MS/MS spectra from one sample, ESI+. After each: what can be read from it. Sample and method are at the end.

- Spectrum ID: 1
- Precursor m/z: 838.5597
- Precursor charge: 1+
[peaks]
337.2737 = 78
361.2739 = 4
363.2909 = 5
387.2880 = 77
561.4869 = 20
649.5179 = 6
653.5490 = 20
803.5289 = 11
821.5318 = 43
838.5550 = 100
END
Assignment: The ion is C46H81NO10P+. Likely class: Glycerophospholipids. Retention 4.9 min.
Assigned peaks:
  337.2737 = C21H37O3+
  361.2739 = C23H37O3+
  363.2909 = C23H39O3+
  387.2880 = C25H39O3+
  561.4869 = C36H65O4+
  821.5318 = C46H78O10P+ loss of NH3
  838.5550 = precursor

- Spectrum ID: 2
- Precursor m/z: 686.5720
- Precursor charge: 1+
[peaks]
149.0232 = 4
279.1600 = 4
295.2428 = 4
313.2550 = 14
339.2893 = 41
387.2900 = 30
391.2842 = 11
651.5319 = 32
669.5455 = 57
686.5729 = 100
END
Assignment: Lipid: DG 18:1_22:5 (C43H72O5, [M+NH4]+). Chain lengths come from the fragments; sn-positions and double-bond positions are open. Retention 7.7 min.
Assigned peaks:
  149.0232 = C8H5O3+
  279.1600 = C16H23O4+
  295.2428 = C22H31+
  339.2893 = C21H39O3+
  387.2900 = C25H39O3+
  391.2842 = C24H39O4+
  651.5319 = C43H71O4+ loss of H2O + NH3
  669.5455 = C43H73O5+ loss of NH3
  686.5729 = precursor

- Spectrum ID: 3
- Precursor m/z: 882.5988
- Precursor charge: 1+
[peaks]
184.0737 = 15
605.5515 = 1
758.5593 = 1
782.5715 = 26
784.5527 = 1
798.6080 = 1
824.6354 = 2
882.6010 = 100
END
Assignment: Lipid: PC 44:10 (C52H84NO8P, [M+H]+). Only the total of carbons and double bonds is known. Retention 6.1 min.
Assigned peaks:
  184.0737 = C5H15NO4P+
  605.5515 = C39H73O4+
  882.6010 = precursor

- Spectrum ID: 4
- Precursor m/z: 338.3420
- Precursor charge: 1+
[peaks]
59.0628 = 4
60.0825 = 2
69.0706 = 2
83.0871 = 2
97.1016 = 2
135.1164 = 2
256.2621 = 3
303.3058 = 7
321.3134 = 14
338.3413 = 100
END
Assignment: C22H44NO+; most likely C22H43NO as [M+H]+. No structure assigned. Likely class: Fatty Acyls. Retention 3.2 min.
Assigned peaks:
  69.0706 = C5H9+
  97.1016 = C7H13+
  135.1164 = C10H15+
  256.2621 = C16H34NO+ loss of C6H10
  303.3058 = C22H39+ loss of H2O + NH3
  321.3134 = C22H41O+ loss of NH3
  338.3413 = precursor

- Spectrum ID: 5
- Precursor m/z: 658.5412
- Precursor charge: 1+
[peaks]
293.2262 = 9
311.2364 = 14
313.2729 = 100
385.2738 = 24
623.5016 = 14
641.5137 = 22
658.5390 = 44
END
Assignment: Fragments are those of a diacylglycerol. Mass fits DG 16:0_22:6, C41H68O5, as [M+NH4]+. Double-bond positions are not determined. Retention 7.4 min.
Assigned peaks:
  293.2262 = C22H29+
  311.2364 = C22H31O+
  313.2729 = C19H37O3+
  385.2738 = C25H37O3+
  623.5016 = C41H67O4+ loss of H2O + NH3
  641.5137 = C41H69O5+ loss of NH3
  658.5390 = precursor

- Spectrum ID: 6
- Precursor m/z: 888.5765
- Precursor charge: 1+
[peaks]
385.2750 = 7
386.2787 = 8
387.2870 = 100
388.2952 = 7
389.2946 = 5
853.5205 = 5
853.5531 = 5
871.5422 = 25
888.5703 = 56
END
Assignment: C50H83NO10P+; most likely C50H79O10P as [M+NH4]+. No structure assigned. Likely class: Glycerophospholipids. Retention 5.0 min.
Assigned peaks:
  385.2750 = C25H37O3+
  387.2870 = C25H39O3+
  388.2952 = C21H43NO3P+
  888.5703 = precursor

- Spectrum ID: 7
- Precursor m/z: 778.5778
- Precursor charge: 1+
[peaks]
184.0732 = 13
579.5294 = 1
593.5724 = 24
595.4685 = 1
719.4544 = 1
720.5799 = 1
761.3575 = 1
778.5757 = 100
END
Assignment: The ion is best explained as C45H81NO7P+. Retention 5.9 min.
Assigned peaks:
  184.0732 = C5H15NO4P+
  778.5757 = precursor

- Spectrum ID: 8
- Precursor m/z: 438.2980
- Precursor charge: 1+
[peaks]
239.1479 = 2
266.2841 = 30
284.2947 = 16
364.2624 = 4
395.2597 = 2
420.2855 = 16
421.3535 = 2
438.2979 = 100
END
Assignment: C21H44NO6P, seen as [M+H]+: LPE O-16:1. Class: ether lysophosphatidylethanolamine. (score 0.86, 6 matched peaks). Retention 2.0 min.
Assigned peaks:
  266.2841 = C18H36N+ loss of C3H9O6P
  284.2947 = C18H38NO+ loss of C3H7O5P
  364.2624 = C18H39NO4P+ loss of C3H6O2
  420.2855 = C21H43NO5P+ loss of H2O
  438.2979 = precursor

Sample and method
Sample origin: Mus musculus
Study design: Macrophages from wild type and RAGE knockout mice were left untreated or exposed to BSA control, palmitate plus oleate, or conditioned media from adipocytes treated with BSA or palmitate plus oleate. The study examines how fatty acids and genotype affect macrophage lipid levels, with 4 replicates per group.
Material: macrophages
Treatment: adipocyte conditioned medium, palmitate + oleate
Genotype: RAGE knockout
Method: QTOF positive mode
Study: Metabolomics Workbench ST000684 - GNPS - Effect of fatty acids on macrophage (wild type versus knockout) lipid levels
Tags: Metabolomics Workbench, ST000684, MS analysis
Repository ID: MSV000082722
